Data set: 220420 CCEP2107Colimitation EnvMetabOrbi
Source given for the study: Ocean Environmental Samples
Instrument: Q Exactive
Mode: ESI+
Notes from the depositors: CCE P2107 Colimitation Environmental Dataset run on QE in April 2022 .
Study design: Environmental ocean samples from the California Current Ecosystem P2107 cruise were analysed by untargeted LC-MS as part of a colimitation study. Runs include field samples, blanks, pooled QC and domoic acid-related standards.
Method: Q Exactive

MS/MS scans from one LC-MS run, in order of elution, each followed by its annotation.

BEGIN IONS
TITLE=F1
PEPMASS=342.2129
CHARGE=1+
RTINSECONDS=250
342.2115 47 C14H32NO8+ precursor
325.2223 66
325.1297 18
307.1194 18
191.1279 40 C9H19O4+
173.1175 34 C9H17O3+
133.0860 100 C6H13O3+
131.0704 26 C6H11O3+
115.0755 48 C6H11O2+
113.0597 24 C6H9O2+
99.0805 19 C6H11O+
89.0598 41 C4H9O2+
87.0442 49 C4H7O2+
75.0444 46 C3H7O2+
END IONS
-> Likely formula C14H28O8 ([M+NH4]+, ion C14H32NO8+).

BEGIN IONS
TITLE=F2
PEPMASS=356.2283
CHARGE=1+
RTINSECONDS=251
356.2285 35 C15H34NO8+ precursor
339.2017 7 C15H31O8+ (loss of NH3)
253.1648 4 C11H25O6+
219.1227 5
177.1123 12 C8H17O4+
175.0967 20 C8H15O4+
163.0967 5 C7H15O4+
147.1017 3
133.0860 40 C6H13O3+
131.0704 39 C6H11O3+
103.0754 10 C5H11O2+
103.0391 7 C4H7O3+
89.0598 70 C4H9O2+
87.0442 100 C4H7O2+
END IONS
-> Likely formula C15H30O8 ([M+NH4]+, ion C15H34NO8+).
Chance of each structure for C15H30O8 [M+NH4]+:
0.40 COCCOCCOCCOCCOCCOCCC(=O)OC
0.04 COCCOCCOCCOCCOCCOCCOCC=O
0.56 something else

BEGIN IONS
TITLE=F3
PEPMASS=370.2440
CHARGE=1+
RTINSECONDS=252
370.2439 49 C16H36NO8+ precursor
353.1608 19
335.1499 27
325.2222 7 C15H33O7+ (loss of CH3NO)
317.1391 16
289.1440 11
271.1334 8
177.1125 17 C8H17O4+
133.0861 66 C6H13O3+
127.0755 9 C7H11O2+
115.0755 12 C6H11O2+
103.0390 15 C4H7O3+
89.0598 100 C4H9O2+
87.0442 16 C4H7O2+
END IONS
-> Likely formula C16H32O8 ([M+NH4]+, ion C16H36NO8+).

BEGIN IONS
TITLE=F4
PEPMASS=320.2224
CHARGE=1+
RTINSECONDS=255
320.2223 100 C19H30NO3+ precursor
302.2119 5 C19H28NO2+ (loss of H2O)
302.1762 2
302.1397 3
278.2116 10 C17H28NO2+ (loss of C2H2O)
260.2010 9 C17H26NO+ (loss of C2H4O2)
242.1911 3 C17H24N+ (loss of C2H6O3)
136.1122 2 C9H14N+
110.0965 4 C7H12N+
107.0855 2 C8H11+
105.0700 2 C8H9+
95.0855 2 C7H11+
93.0700 2 C7H9+
81.0701 2 C6H9+
END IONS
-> The ion is C19H30NO3+.

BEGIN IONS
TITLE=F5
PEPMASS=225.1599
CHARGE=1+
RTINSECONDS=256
225.1629 13
208.1333 39 C12H18NO2+ (loss of NH3)
207.1373 15
207.1010 14
180.1384 28 C11H18NO+ (loss of CH3NO)
165.0913 13 C10H13O2+ (loss of C2H8N2)
149.0962 15 C10H13O+ (loss of C2H8N2O)
128.0709 12 C6H10NO2+ (loss of C6H11N)
123.0805 11 C8H11O+
119.0857 13 C9H11+
109.0649 10 C7H9O+
107.0857 10 C8H11+
99.0442 14 C5H7O2+
98.0965 100 C6H12N+
END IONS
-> The ion is C12H21N2O2+.

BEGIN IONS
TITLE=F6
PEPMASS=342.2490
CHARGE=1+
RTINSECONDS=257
325.2223 92 C15H33O7+ (loss of NH3)
325.1290 15
307.1546 15
307.1180 16
249.1700 17 C12H25O5+ (loss of C3H11NO2)
191.1278 52
173.1175 46 C9H17O3+
133.0860 100 C6H13O3+
117.0911 15 C6H13O2+
115.0755 57 C6H11O2+
113.0598 28 C6H9O2+
99.0805 22 C6H11O+
97.0649 22 C6H9O+
75.0443 62 C3H7O2+
END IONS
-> Likely formula C15H32O7 ([M+NH4]+, ion C15H36NO7+).
Chance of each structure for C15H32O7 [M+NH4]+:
0.12 CC(O)COCC(COCC(C)OCC(C)O)OCC(C)O
0.88 something else

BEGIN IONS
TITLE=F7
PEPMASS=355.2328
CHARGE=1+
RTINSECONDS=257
355.2346 24 C16H35O8+ precursor
338.1646 17
337.0188 8
320.1547 14
319.1542 8
195.1228 13 C8H19O5+
187.1330 11 C10H19O3+
151.0966 10 C6H15O4+
143.1068 21 C8H15O2+
133.0861 69 C6H13O3+
99.0806 54 C6H11O+
89.0599 100 C4H9O2+
87.0443 23 C4H7O2+
81.0702 26 C6H9+
END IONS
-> Likely formula C16H34O8 ([M+H]+, ion C16H35O8+).

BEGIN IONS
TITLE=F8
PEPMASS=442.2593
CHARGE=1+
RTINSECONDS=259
442.2601 100 C26H36NO5+ precursor
425.1883 4
424.2480 14 C26H34NO4+ (loss of H2O)
407.1751 7
407.1326 3
389.1592 7
371.1478 4
343.1553 4 C20H23O5+ (loss of C6H13N)
245.1385 35 C12H21O5+
227.1278 30 C12H19O4+
189.1123 10 C9H17O4+
171.1021 7 C9H15O3+
125.0962 9 C8H13O+
97.1012 4 C7H13+
END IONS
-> Ion formula probably C26H36NO5+.

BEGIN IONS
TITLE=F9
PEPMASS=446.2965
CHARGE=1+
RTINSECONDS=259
429.2696 17 C19H41O10+ (loss of NH3)
411.1613 2
221.1381 4
177.1125 14 C8H17O4+
147.1017 37 C7H15O3+
133.0860 57 C6H13O3+
113.0598 2
103.0755 100 C5H11O2+
95.0493 2
89.0598 84 C4H9O2+
87.0442 6 C4H7O2+
END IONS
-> Likely formula C19H40O10 ([M+NH4]+, ion C19H44NO10+). Class: Organooxygen compounds.
Chance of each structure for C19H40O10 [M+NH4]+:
0.50 nonaethylene glycol monomethyl ether, COCCOCCOCCOCCOCCOCCOCCOCCOCCO
0.50 something else

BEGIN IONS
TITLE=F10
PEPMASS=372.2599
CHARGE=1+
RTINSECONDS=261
372.2564 8 C16H38NO8+ precursor
355.2329 42 C16H35O8+ (loss of NH3)
355.1382 9
337.1653 12
337.1283 14
319.1546 14
177.1125 14 C8H17O4+
161.1175 26 C8H17O3+
143.1069 13 C8H15O2+
133.0861 69 C6H13O3+
117.0912 96 C6H13O2+
99.0806 9 C6H11O+
89.0599 100 C4H9O2+
87.0442 8 C4H7O2+
END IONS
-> Likely formula C16H34O8 ([M+NH4]+, ion C16H38NO8+).
Chance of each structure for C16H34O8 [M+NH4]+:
0.44 CCOCCOCCOCCOCCOCCOCCOCCO
0.56 something else

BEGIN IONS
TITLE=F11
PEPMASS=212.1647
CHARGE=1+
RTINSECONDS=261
212.1639 66 C12H22NO2+ precursor
195.1382 52 C12H19O2+ (loss of NH3)
195.1019 6
194.1175 9
177.1275 11 C12H17O+ (loss of H2O + NH3)
177.0916 6
159.1169 7 C12H15+ (loss of 2 H2O + NH3)
149.1328 6 C11H17+ (loss of CH5NO2)
109.1013 19 C8H13+
107.0857 9 C8H11+
97.0649 100 C6H9O+
93.0700 8 C7H9+
87.0442 12 C4H7O2+
81.0701 6 C6H9+
END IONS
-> The ion is C12H22NO2+.

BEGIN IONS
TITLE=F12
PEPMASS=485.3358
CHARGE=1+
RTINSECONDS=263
485.3382 100 C29H45N2O4+ precursor
468.3109 5 C29H42NO4+ (loss of NH3)
467.3278 5 C29H43N2O3+ (loss of H2O)
318.2431 33 C20H32NO2+
300.2326 5 C20H30NO+
210.1490 9 C12H20NO2+
178.1228 8 C11H16NO+
150.1280 3 C10H16N+
119.0858 4 C9H11+
114.0914 7 C6H12NO+
107.0857 3 C8H11+
98.0963 3 C6H12N+
94.0653 4 C6H8N+
93.0700 4 C7H9+
END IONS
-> The ion is C29H45N2O4+.

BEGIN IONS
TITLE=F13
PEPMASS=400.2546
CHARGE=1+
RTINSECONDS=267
400.2555 37 C17H38NO9+ precursor
383.2302 7
365.1618 5
347.1509 3
219.1227 5 C10H19O5+
177.1124 11 C8H17O4+
175.0968 27 C8H15O4+
147.1017 3
133.0861 47 C6H13O3+
131.0705 32 C6H11O3+
103.0755 9 C5H11O2+
103.0391 8 C4H7O3+
89.0599 66 C4H9O2+
87.0442 100 C4H7O2+
END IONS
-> Likely formula C17H34O9 ([M+NH4]+, ion C17H38NO9+).
Chance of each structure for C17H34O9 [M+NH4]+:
0.30 COCCOCCOCCOCCOCCOCCOCCC(=O)OC
0.70 something else

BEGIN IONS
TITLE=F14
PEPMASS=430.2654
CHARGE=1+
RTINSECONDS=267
413.2338 4
395.1711 5
395.1325 3
377.1606 6
359.1496 4
349.1662 3
331.1554 4
177.1128 4
133.0860 18 C6H13O3+
131.0704 5 C6H11O3+
127.0755 5 C7H11O2+
103.0391 14 C4H7O3+
89.0599 25 C4H9O2+
87.0443 100 C4H7O2+
END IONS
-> Likely formula C18H36O10 ([M+NH4]+, ion C18H40NO10+).
Chance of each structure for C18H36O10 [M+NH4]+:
0.19 CC(=O)OCCOCCOCCOCCOCCOCCOCCOCCO (in silico)
0.04 OCCOCCOCCOC=COCCOCCOCCOCCOCCO
0.77 something else

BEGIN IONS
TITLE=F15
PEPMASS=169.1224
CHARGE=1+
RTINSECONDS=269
169.1225 23 C10H17O2+ precursor
151.1119 4
127.1119 95 C8H15O+ (loss of C2H2O)
123.1169 4 C9H15+ (loss of CH2O2)
111.0805 100 C7H11O+ (loss of C3H6O)
109.1013 63 C8H13+ (loss of C2H4O2)
107.0857 6 C8H11+ (loss of C2H6O2)
93.0700 2
83.0857 2
81.0701 3
END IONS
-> The ion is C10H17O2+.

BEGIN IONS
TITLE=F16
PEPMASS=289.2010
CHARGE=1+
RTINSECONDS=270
289.1971 37
235.1693 16 C15H23O2+ (loss of 3 H2O)
197.1174 58
179.1069 67
169.1225 20 C10H17O2+
153.0912 42 C9H13O2+
151.1119 19 C10H15O+
141.0547 14 C7H9O3+
139.0755 100 C8H11O2+
133.1013 36 C10H13+
121.0649 16 C8H9O+
109.1014 15 C8H13+
107.0856 28 C8H11+
93.0700 59 C7H9+
END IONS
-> The ion is C15H29O5+.

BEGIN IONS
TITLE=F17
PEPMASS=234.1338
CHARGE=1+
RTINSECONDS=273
217.1074 100 C10H17O5+ (loss of NH3)
199.0966 7 C10H15O4+ (loss of H2O + NH3)
173.0811 47 C8H13O4+ (loss of C2H7NO)
155.0704 34 C8H11O3+ (loss of C2H9NO2)
129.0547 6 C6H9O3+
111.0442 22 C6H7O2+
101.0598 4
89.0599 3
83.0493 4
END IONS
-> The ion is C10H20NO5+.

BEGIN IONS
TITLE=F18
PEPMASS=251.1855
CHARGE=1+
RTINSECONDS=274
234.1131 12
233.1146 22
219.1140 14
206.1179 16
205.1214 13
191.1059 15
188.1072 14
177.0908 20
175.1335 13 C9H19O3+ (loss of C3H8O2)
149.0964 16 C10H13O+
145.1015 13
117.0912 100 C6H13O2+
107.0856 13 C8H11+
83.0494 36 C5H7O+
END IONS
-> Likely formula C12H26O5 ([M+H]+, ion C12H27O5+).

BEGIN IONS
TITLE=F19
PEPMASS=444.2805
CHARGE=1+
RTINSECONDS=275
444.2851 27 C19H42NO10+ precursor
409.1532 4
391.1815 5
219.1225 7 C10H19O5+
177.1124 8 C8H17O4+
175.0969 18 C8H15O4+
133.0861 43 C6H13O3+
131.0705 26 C6H11O3+
127.0756 6 C7H11O2+
113.0598 6 C6H9O2+
103.0756 7 C5H11O2+
103.0391 11 C4H7O3+
89.0599 69 C4H9O2+
87.0443 100 C4H7O2+
END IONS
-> Likely formula C19H38O10 ([M+NH4]+, ion C19H42NO10+).

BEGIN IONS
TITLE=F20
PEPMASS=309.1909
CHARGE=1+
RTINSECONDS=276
292.1552 13
291.1634 7
291.1279 9
273.1495 8
245.1531 6
203.1061 7
177.1131 12 C8H17O4+
171.1167 6
141.0912 100 C8H13O2+
133.0861 19 C6H13O3+
124.0759 7
123.0805 7 C8H11O+
99.0441 7 C5H7O2+
89.0599 64 C4H9O2+
END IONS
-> Likely formula C14H28O7 ([M+H]+, ion C14H29O7+).
